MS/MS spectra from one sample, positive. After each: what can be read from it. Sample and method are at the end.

{"id": 1, "pepmass": 221.1174, "charge_state": "1+", "masses": [165.0910, 183.1016, 147.1168, 123.0804, 221.1156, 175.1118, 203.1068, 137.0962, 95.0855, 119.0856, 83.0128, 109.1012, 175.1479, 188.0832, 161.0598, 157.1012, 185.0961, 161.0961, 133.1012, 179.0705, 105.0699, 147.0804, 203.1429, 121.1012, 184.1049, 107.0855, 57.0338, 181.1223], "heights": [100, 98, 56, 56, 44, 38, 31, 28, 20, 18, 17, 16, 13, 12, 11, 10, 9, 9, 8, 8, 8, 7, 7, 7, 6, 6, 6, 6], "ion": ["C10H13O2+ (loss of C3H4O)", "C10H15O3+ (loss of C3H2)", "C11H15+ (loss of C2H2O3)", "C8H11O+ (loss of C5H6O2)", "precursor", "C12H15O+ (loss of CH2O2)", "C13H15O2+ (loss of H2O)", "C9H13O+ (loss of C4H4O2)", "C7H11+", "C9H11+", "C4H3O2+", "C8H13+", "", "C12H12O2+•", "C10H9O2+ (loss of C3H8O)", "C12H13+ (loss of CH2O2 + H2O)", "C13H13O+ (loss of 2 H2O)", "C11H13O+ (loss of C2H4O2)", "C10H13+ (loss of C3H4O3)", "C10H11O3+ (loss of C3H6)", "C8H9+", "C10H11O+ (loss of C3H6O2)", "", "C9H13+", "", "C8H11+", "C3H5O+", ""]}
Ion formula C13H17O3+; adduct and structure open. (p = 1.00). Retention time: 4.8 min.

{"id": 2, "pepmass": 265.1073, "charge_state": "1+", "masses": [139.0391, 203.1068, 265.1068, 247.0966, 83.0491, 209.1327, 191.1068, 159.0805, 219.1014, 135.0441, 113.0597, 168.0782, 204.1102, 177.0911, 188.0834, 131.0856, 163.1120, 99.0442, 201.1276, 247.1673, 143.0856, 140.0424, 95.0856, 123.0441, 107.0856], "heights": [100, 88, 86, 44, 24, 15, 13, 11, 10, 9, 8, 8, 7, 7, 6, 5, 5, 5, 5, 5, 5, 4, 4, 4, 4], "ion": ["C7H7O3+", "C13H15O2+ (loss of CH2O3)", "precursor", "C14H15O4+ (loss of H2O)", "C5H7O+", "", "C12H15O2+ (loss of C2H2O3)", "C11H11O+", "C13H15O3+ (loss of CH2O2)", "C8H7O2+", "C6H9O2+", "", "", "C11H13O2+ (loss of C3H4O3)", "", "C10H11+", "C11H15O+", "C5H7O2+", "", "", "C11H11+", "", "C7H11+", "C7H7O2+", "C8H11+"]}
Ion formula C14H17O5+; adduct and structure open. (p = 1.00). Retention time: 4.8 min.

{"id": 3, "pepmass": 245.1537, "charge_state": "1+", "masses": [245.1536, 161.0961, 227.1431, 209.1326, 201.1275, 199.1483, 183.1169, 157.1012, 185.1326, 171.1168, 143.0856, 187.1119, 169.1013, 175.1119, 119.0855, 159.1170, 194.1089, 228.1464, 173.1325, 70.0652, 137.0961, 210.1357, 202.1310, 179.0854, 120.0808, 170.1089, 159.0807, 203.1065], "heights": [100, 57, 57, 43, 41, 35, 19, 18, 12, 10, 10, 9, 9, 8, 8, 7, 6, 5, 4, 4, 4, 4, 4, 4, 4, 3, 3, 3], "ion": ["precursor", "C11H13O+ (loss of C5H8O)", "C16H19O+ (loss of H2O)", "C16H17+ (loss of 2 H2O)", "C14H17O+ (loss of C2H4O)", "C15H19+ (loss of CH2O2)", "C14H15+ (loss of C2H6O2)", "C12H13+ (loss of C4H8O2)", "C14H17+ (loss of C2H4O2)", "C13H15+ (loss of C3H6O2)", "C11H11+", "C13H15O+ (loss of C3H6O)", "C13H13+ (loss of C3H8O2)", "C12H15O+ (loss of C4H6O)", "C9H11+", "C12H15+ (loss of C4H6O2)", "C15H14+•", "", "C13H17+ (loss of C3H4O2)", "", "C9H13O+", "", "", "C14H11+ (loss of C2H10O2)", "", "", "C11H11O+ (loss of C5H10O)", "C13H15O2+ (loss of C3H6)"]}
Ion formula C16H21O2+; adduct and structure open. (p = 0.99). Retention time: 4.8 min.

{"id": 4, "pepmass": 271.1332, "charge_state": "1+", "masses": [229.1224, 211.1119, 271.1327, 183.1170, 243.1381, 230.1257, 253.1225, 97.1012, 225.1277, 217.1952, 201.1275, 212.1151, 69.0700, 147.1169, 95.0856, 165.0886, 235.2056, 83.0855, 201.0912, 185.0961, 81.0700, 168.0932, 155.0854], "heights": [100, 58, 57, 19, 14, 9, 9, 7, 7, 6, 6, 6, 6, 5, 5, 5, 5, 5, 5, 5, 4, 4, 4], "ion": ["C15H17O2+ (loss of C2H2O)", "C15H15O+ (loss of C2H4O2)", "precursor", "C14H15+ (loss of C3H4O3)", "C16H19O2+ (loss of CO)", "", "C17H17O2+ (loss of H2O)", "C7H13+", "C16H17O+ (loss of CH2O2)", "", "C14H17O+ (loss of C3H2O2)", "", "C5H9+", "C11H15+", "C7H11+", "", "", "C6H11+", "C13H13O2+ (loss of C4H6O)", "C13H13O+ (loss of C4H6O2)", "C6H9+", "", "C12H11+"]}
Ion formula C17H19O3+; adduct and structure open. (p = 1.00). Retention time: 4.8 min.

{"id": 5, "pepmass": 427.2119, "charge_state": "1+", "masses": [93.0700, 121.0649, 95.0856, 391.1902, 173.0963, 139.0755, 409.2742, 149.0598, 243.1382, 109.0649, 409.2006, 111.0805, 119.0857, 159.0805, 123.0805, 408.2217, 229.1586, 427.2076, 349.1797, 225.1277, 135.0805, 91.0543, 229.1233, 367.1902, 199.1122, 227.1428, 147.0804, 171.1169], "heights": [100, 66, 53, 51, 47, 40, 39, 37, 35, 35, 34, 32, 31, 31, 30, 28, 27, 27, 26, 25, 24, 23, 23, 22, 21, 21, 21, 21], "ion": ["C7H9+", "C8H9O+", "C7H11+", "C25H27O4+ (loss of 2 H2O)", "C12H13O+", "C8H11O2+", "", "C9H9O2+", "C16H19O2+", "C7H9O+", "C25H29O5+ (loss of H2O)", "C7H11O+", "C9H11+", "C11H11O+", "C8H11O+", "", "C16H21O+", "precursor", "C23H25O3+ (loss of C2H6O3)", "C16H17O+", "C9H11O+", "C7H7+", "C15H17O2+", "C23H27O4+ (loss of C2H4O2)", "C14H15O+", "C16H19O+", "C10H11O+", "C13H15+"]}
Ion formula C25H31O6+; adduct and structure open. (p = 0.97). Retention time: 4.8 min.

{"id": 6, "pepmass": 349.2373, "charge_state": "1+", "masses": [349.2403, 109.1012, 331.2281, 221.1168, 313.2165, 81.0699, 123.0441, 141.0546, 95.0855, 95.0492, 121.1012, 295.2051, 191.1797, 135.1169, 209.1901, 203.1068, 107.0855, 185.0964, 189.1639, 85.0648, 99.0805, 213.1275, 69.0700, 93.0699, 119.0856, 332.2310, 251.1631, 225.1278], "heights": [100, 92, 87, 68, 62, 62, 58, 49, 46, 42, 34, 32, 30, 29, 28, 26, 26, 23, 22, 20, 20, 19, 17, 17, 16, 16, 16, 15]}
Unknown. Retention time: 4.8 min.

{"id": 7, "pepmass": 229.1586, "charge_state": "1+", "masses": [229.1587, 211.1481, 187.1118, 169.1012, 196.1248, 171.1168, 183.1169, 145.1012, 170.1087, 187.1478, 172.1246, 157.1012, 159.1169, 212.1515, 182.1090, 173.0961, 155.0856, 188.1153, 143.0855, 161.0961], "heights": [100, 34, 24, 20, 12, 10, 9, 6, 5, 5, 5, 4, 4, 3, 3, 3, 2, 2, 2, 1], "ion": ["precursor", "C16H19+ (loss of H2O)", "C13H15O+ (loss of C3H6)", "C13H13+ (loss of C3H8O)", "C15H16+•", "C13H15+ (loss of C3H6O)", "C14H15+ (loss of C2H6O)", "C11H13+ (loss of C5H8O)", "C13H14+•", "C14H19+ (loss of C2H2O)", "C13H16+•", "C12H13+ (loss of C4H8O)", "C12H15+ (loss of C4H6O)", "", "", "C12H13O+ (loss of C4H8)", "C12H11+ (loss of C4H10O)", "", "C11H11+ (loss of C5H10O)", "C11H13O+ (loss of C5H8)"]}
Ion formula C16H21O+; adduct and structure open. (p = 1.00). Retention time: 4.8 min.

{"id": 8, "pepmass": 321.1693, "charge_state": "1+", "masses": [207.0652, 303.1571, 149.0962, 275.1281, 321.1721, 207.0990, 153.0546, 195.1015, 121.1012, 137.0962, 231.1744, 285.1487, 125.0599, 231.0653, 125.0234, 208.0688, 277.1803, 107.0856, 135.0804, 175.1117, 195.0650, 169.0862, 179.0704, 303.1233, 119.0856, 109.1012, 81.0700, 69.0700], "heights": [100, 28, 18, 16, 15, 13, 11, 10, 9, 8, 7, 7, 7, 7, 7, 7, 6, 6, 6, 6, 6, 5, 5, 5, 5, 5, 5, 5], "ion": ["C11H11O4+", "", "C10H13O+", "C16H19O4+ (loss of C2H6O)", "precursor", "", "C8H9O3+", "C11H15O3+", "C9H13+", "C9H13O+", "C16H23O+ (loss of C2H2O4)", "C18H21O3+ (loss of 2 H2O)", "C7H9O2+", "", "C6H5O3+", "", "C17H25O3+ (loss of CO2)", "C8H11+", "C9H11O+", "C12H15O+", "C10H11O4+", "C9H13O3+", "C10H11O3+", "", "C9H11+", "C8H13+", "C6H9+", "C5H9+"]}
Ion formula C18H25O5+; adduct and structure open. (p = 1.00). Retention time: 4.9 min.

{"id": 9, "pepmass": 416.2433, "charge_state": "1+", "masses": [134.0965, 58.0654, 188.0555, 143.0814, 161.1325, 91.0542, 208.0968, 173.1324, 210.1127, 370.2377, 416.2457, 159.1168, 152.0342, 398.2332, 304.1657, 399.2541, 229.1948, 109.0648, 119.0856, 95.0856, 93.0699, 201.1639, 238.1539, 227.1436, 105.0699, 84.0444, 157.1013, 199.1466], "heights": [100, 69, 61, 54, 44, 42, 41, 38, 38, 37, 32, 31, 31, 30, 30, 30, 26, 25, 25, 25, 24, 23, 22, 22, 22, 22, 21, 21], "ion": ["C9H12N+", "C3H8N+", "C7H10NO5+", "", "C12H17+", "C7H7+", "C11H14NO3+", "C13H17+", "C11H16NO3+", "C23H32NO3+ (loss of CH2O2)", "precursor", "C12H15+", "C7H6NO3+", "C24H32NO4+ (loss of H2O)", "", "", "C17H25+", "C7H9O+", "C9H11+", "C7H11+", "C7H9+", "C15H21+", "", "C16H19O+", "C8H9+", "C4H6NO+", "C12H13+", ""]}
Ion C24H34NO5+, likely [M+H]+ of C24H33NO5; structure open. (p = 0.89). Retention time: 4.9 min.

{"id": 10, "pepmass": 214.1074, "charge_state": "1+", "masses": [172.0968, 214.1076, 57.0702, 85.0648, 173.1000, 86.0964, 171.1167, 81.0699], "heights": [100, 22, 11, 7, 5, 5, 4, 4], "ion": ["C8H14NO3+ (loss of C2H2O)", "precursor", "C4H9+", "C5H9O+", "", "C5H12N+", "", "C6H9+"]}
Ion formula C10H16NO4+; adduct and structure open. (p = 1.00). Retention time: 4.9 min.

{"id": 11, "pepmass": 411.2164, "charge_state": "1+", "masses": [227.1431, 121.0649, 167.0704, 93.0699, 149.0598, 369.2038, 411.2176, 271.1326, 157.1012, 393.2065, 135.0805, 209.1327, 243.1380, 173.0961, 375.1952, 347.1995, 239.1432, 351.1950, 95.0855, 333.1844, 139.0754, 305.1894, 201.1275, 175.1119, 215.1430, 109.0648, 177.0910, 119.0857], "heights": [100, 79, 77, 67, 53, 52, 49, 48, 44, 42, 34, 33, 31, 31, 29, 29, 28, 27, 27, 26, 26, 25, 23, 23, 23, 23, 23, 22], "ion": ["C16H19O+", "C8H9O+", "C9H11O3+", "C7H9+", "C9H9O2+", "", "precursor", "C17H19O3+", "C12H13+", "C25H29O4+ (loss of H2O)", "C9H11O+", "C16H17+", "C16H19O2+", "C12H13O+", "C25H27O3+ (loss of 2 H2O)", "C24H27O2+ (loss of CH2O2 + H2O)", "C17H19O+", "C23H27O3+ (loss of C2H4O2)", "C7H11+", "C23H25O2+ (loss of C2H6O3)", "C8H11O2+", "C22H25O+", "C14H17O+", "C12H15O+", "C15H19O+", "C7H9O+", "C11H13O2+", "C9H11+"]}
Ion formula C25H31O5+; adduct and structure open. (p = 1.00). Retention time: 4.9 min.

{"id": 12, "pepmass": 245.1537, "charge_state": "1+", "masses": [245.1534, 227.1431, 201.1275, 161.0961, 209.1326, 199.1483, 183.1168, 157.1012, 171.1168, 185.1327, 119.0856, 143.0856, 187.1118, 159.1168, 70.0652, 175.1123, 169.1011, 120.0808, 174.0999, 228.1462, 194.1094, 185.0962, 173.1324, 203.1437, 159.0804, 199.1116, 145.1012, 202.1314], "heights": [100, 50, 40, 36, 33, 26, 16, 14, 11, 9, 9, 8, 7, 7, 7, 6, 6, 6, 4, 4, 4, 4, 4, 4, 4, 4, 4, 3], "ion": ["precursor", "C16H19O+ (loss of H2O)", "C14H17O+ (loss of C2H4O)", "C11H13O+ (loss of C5H8O)", "C16H17+ (loss of 2 H2O)", "C15H19+ (loss of CH2O2)", "C14H15+ (loss of C2H6O2)", "C12H13+ (loss of C4H8O2)", "C13H15+ (loss of C3H6O2)", "C14H17+ (loss of C2H4O2)", "C9H11+", "C11H11+", "C13H15O+ (loss of C3H6O)", "C12H15+ (loss of C4H6O2)", "", "C12H15O+ (loss of C4H6O)", "C13H13+ (loss of C3H8O2)", "", "", "", "", "C13H13O+ (loss of C3H8O)", "C13H17+ (loss of C3H4O2)", "C14H19O+ (loss of C2H2O)", "C11H11O+ (loss of C5H10O)", "C14H15O+ (loss of C2H6O)", "C11H13+", ""]}
Formula only (level 4): ion C16H21O2+; adduct uncertain. Retention time: 5.0 min.

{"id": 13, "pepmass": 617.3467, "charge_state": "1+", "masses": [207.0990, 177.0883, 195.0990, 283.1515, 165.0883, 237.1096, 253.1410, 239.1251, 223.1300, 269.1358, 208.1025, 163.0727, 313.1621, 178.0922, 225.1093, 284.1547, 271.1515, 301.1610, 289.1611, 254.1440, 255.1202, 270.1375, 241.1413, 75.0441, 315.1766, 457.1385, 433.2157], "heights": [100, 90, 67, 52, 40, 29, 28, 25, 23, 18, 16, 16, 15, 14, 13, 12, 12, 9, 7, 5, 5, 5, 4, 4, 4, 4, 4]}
Unknown. Retention time: 5.0 min.

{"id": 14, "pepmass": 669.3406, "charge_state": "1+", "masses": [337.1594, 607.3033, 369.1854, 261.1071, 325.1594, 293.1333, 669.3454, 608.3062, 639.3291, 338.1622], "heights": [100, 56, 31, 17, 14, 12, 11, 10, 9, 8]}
No annotation. Retention time: 5.0 min.

{"id": 15, "pepmass": 267.1595, "charge_state": "1+", "masses": [121.0648, 231.1381, 95.0856, 203.1432, 93.0699, 197.1325, 213.1275, 123.0805, 107.0856, 185.1327, 161.1326, 119.0855, 105.0699, 161.0963, 175.1482, 69.0700, 81.0699, 121.1012, 107.0492, 223.1482, 189.1275, 133.1012, 147.1167, 147.0440, 221.1530, 249.1483, 111.0805, 173.0961], "heights": [100, 80, 70, 52, 50, 35, 33, 27, 25, 24, 23, 22, 21, 21, 19, 19, 19, 17, 16, 16, 16, 15, 15, 15, 15, 15, 14, 13], "ion": ["C8H9O+", "C15H19O2+ (loss of 2 H2O)", "C7H11+", "C14H19O+ (loss of CH2O2 + H2O)", "C7H9+", "", "C15H17O+ (loss of 3 H2O)", "C8H11O+", "C8H11+", "C14H17+ (loss of CH6O4)", "C12H17+", "C9H11+", "C8H9+", "C11H13O+", "C13H19+ (loss of C2H4O4)", "C5H9+", "C6H9+", "C9H13+", "C7H7O+", "", "C13H17O+ (loss of C2H6O3)", "C10H13+", "C11H15+", "", "C14H21O2+ (loss of CH2O2)", "C15H21O3+ (loss of H2O)", "C7H11O+", "C12H13O+ (loss of C3H10O3)"]}
Ion C15H23O4+, likely [M+H]+ of C15H22O4; structure open. Likely class: Prenol lipids. (p = 0.85). Retention time: 5.0 min.

{"id": 16, "pepmass": 184.0970, "charge_state": "1+", "masses": [184.0966, 139.0754, 125.0598, 167.0703, 166.0858, 124.0030, 157.0859, 141.0546, 142.0497, 121.1012, 123.0441, 97.0649, 142.0865, 165.0911, 81.0699, 156.0291, 121.0648, 138.0187, 111.0441, 157.1009, 83.0491, 167.1064, 72.0808, 93.0699, 100.0757, 111.0805, 84.9597, 124.0758], "heights": [100, 35, 26, 22, 9, 6, 6, 5, 4, 4, 4, 4, 4, 4, 4, 3, 3, 3, 3, 3, 3, 3, 3, 3, 3, 2, 2, 2], "ion": ["precursor", "C8H11O2+ (loss of CH3NO)", "C7H9O2+ (loss of C2H5NO)", "C9H11O3+ (loss of NH3)", "C9H12NO2+ (loss of H2O)", "", "C8H13O3+ (loss of HCN)", "C7H9O3+ (loss of C2H5N)", "C6H8NO3+ (loss of C3H6)", "", "C7H7O2+ (loss of C2H7NO)", "C6H9O+ (loss of C3H5NO2)", "C7H12NO2+ (loss of C2H2O)", "", "C6H9+", "", "C8H9O+ (loss of CH5NO2)", "", "C6H7O2+ (loss of C3H7NO)", "", "C5H7O+", "", "C4H10N+", "C7H9+ (loss of C2H5NO3)", "C5H10NO+ (loss of C4H4O2)", "C7H11O+ (loss of C2H3NO2)", "", "C7H10NO+ (loss of C2H4O2)"]}
Ion C9H14NO3+, likely [M+H]+ of C9H13NO3; structure open. (p = 0.92). Retention time: 5.0 min.
Ranked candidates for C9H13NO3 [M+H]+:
- 3-Aipta, CC(=O)C1=C(O)C(C(C)C)NC1=O 0.20
- something else 0.80

{"id": 17, "pepmass": 385.2738, "charge_state": "1+", "masses": [385.2737, 367.2630, 95.0856, 107.0856, 135.1169, 349.2524, 121.1012, 147.1168, 81.0699, 231.1381, 119.0856, 109.1012, 215.1794, 93.0699, 185.1325, 133.1013, 201.1638, 149.1326, 213.1275, 159.1169, 161.1325, 151.0754, 368.2664, 163.1481, 339.2679, 105.0700, 337.2528, 173.1325], "heights": [100, 58, 27, 25, 22, 21, 20, 19, 19, 18, 18, 17, 15, 15, 14, 14, 13, 13, 12, 12, 12, 11, 11, 10, 10, 10, 9, 9], "ion": ["precursor", "C25H35O2+ (loss of H2O)", "C7H11+", "C8H11+", "C10H15+", "C25H33O+ (loss of 2 H2O)", "C9H13+", "C11H15+", "C6H9+", "C15H19O2+", "C9H11+", "C8H13+", "C16H23+", "C7H9+", "C14H17+", "C10H13+", "C15H21+", "C11H17+", "C15H17O+", "C12H15+", "C12H17+", "C9H11O2+", "", "C12H19+", "C24H35O+ (loss of CH2O2)", "C8H9+", "C24H33O+ (loss of CH4O2)", "C13H17+"]}
Ion formula C25H37O3+; adduct and structure open. (p = 1.00). Retention time: 5.1 min.

{"id": 18, "pepmass": 395.2217, "charge_state": "1+", "masses": [395.2227, 93.0700, 243.1381, 95.0856, 253.1954, 377.2111, 119.0856, 109.0649, 173.0963, 213.1274, 111.0805, 221.1326, 107.0856, 335.1999, 331.2053, 157.1013, 255.1381, 349.2159, 183.1170, 135.0805, 228.1510, 263.1433, 201.1274, 239.1432, 307.2048, 171.1169, 169.1011, 256.1450], "heights": [100, 93, 59, 57, 52, 43, 38, 36, 35, 33, 33, 31, 30, 29, 28, 28, 25, 25, 24, 23, 23, 23, 23, 23, 22, 21, 21, 19], "ion": ["precursor", "C7H9+", "C16H19O2+", "C7H11+", "C19H25+", "C25H29O3+ (loss of H2O)", "C9H11+", "C7H9O+", "C12H13O+", "C15H17O+", "C7H11O+", "C17H17+", "C8H11+", "C23H27O2+ (loss of C2H4O2)", "C24H27O+ (loss of CH2O2 + H2O)", "C12H13+", "C17H19O2+", "C24H29O2+ (loss of CH2O2)", "C14H15+", "C9H11O+", "C16H20O+•", "C19H19O+", "C14H17O+", "C17H19O+", "C22H27O+ (loss of C3H4O3)", "C13H15+", "C13H13+", "C17H20O2+•"]}
Ion formula C25H31O4+; adduct and structure open. (p = 1.00). Retention time: 5.1 min.

{"id": 19, "pepmass": 179.0704, "charge_state": "1+", "masses": [161.0598, 133.0649, 179.0707, 120.0446, 56.9651, 119.0492, 105.0700, 162.0643, 121.0648, 119.0856, 138.0551, 97.9914, 58.0655, 116.0020], "heights": [100, 46, 45, 13, 10, 10, 8, 7, 6, 5, 5, 4, 4, 4], "ion": ["C10H9O2+ (loss of H2O)", "C9H9O+ (loss of CH2O2)", "precursor", "", "", "C8H7O+ (loss of C2H4O2)", "C8H9+ (loss of C2H2O3)", "", "C8H9O+ (loss of C2H2O2)", "", "", "", "", ""]}
Ion C10H11O3+, likely [M+H]+ of C10H10O3; structure open. (p = 0.91). Retention time: 5.1 min.

{"id": 20, "pepmass": 401.2687, "charge_state": "1+", "masses": [95.0856, 93.0699, 155.0704, 157.1011, 383.2583, 227.1433, 139.0754, 401.2698, 365.2477, 109.0648, 111.0805, 107.0856, 185.1325, 119.0856, 213.1638, 81.0699, 149.1325, 97.0648, 121.1012, 171.1168, 383.2198, 133.1012, 159.1168, 147.1169, 135.1168, 109.1012, 183.1168, 145.1013], "heights": [100, 76, 73, 71, 67, 61, 57, 55, 54, 53, 50, 49, 45, 44, 40, 40, 40, 38, 38, 36, 35, 34, 32, 32, 32, 31, 29, 28], "ion": ["C7H11+", "C7H9+", "C8H11O3+", "C12H13+", "C25H35O3+ (loss of H2O)", "C16H19O+", "C8H11O2+", "precursor", "C25H33O2+ (loss of 2 H2O)", "C7H9O+", "C7H11O+", "C8H11+", "C14H17+", "C9H11+", "C16H21+", "C6H9+", "C11H17+", "C6H9O+", "C9H13+", "C13H15+", "", "C10H13+", "C12H15+", "C11H15+", "C10H15+", "C8H13+", "C14H15+", "C11H13+"]}
Ion formula C25H37O4+; adduct and structure open. (p = 1.00). Retention time: 5.1 min.
Ranked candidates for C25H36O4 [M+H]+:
- Ophiobolin A, CC(C)=CC1CC(C)C2(CCC3(C)CC4C(C(=O)CC4(C)O)C(C=O)=CCC32)O1 0.14
- something else 0.86

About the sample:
Sample origin: Alternaria
Instrument: Q Exactive
Extract: ethyl acetate
Method: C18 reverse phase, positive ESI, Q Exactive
Material: fungal culture extract
Time: 3 weeks
Project: Chemical and Genetic Fungal Diversity
Accession: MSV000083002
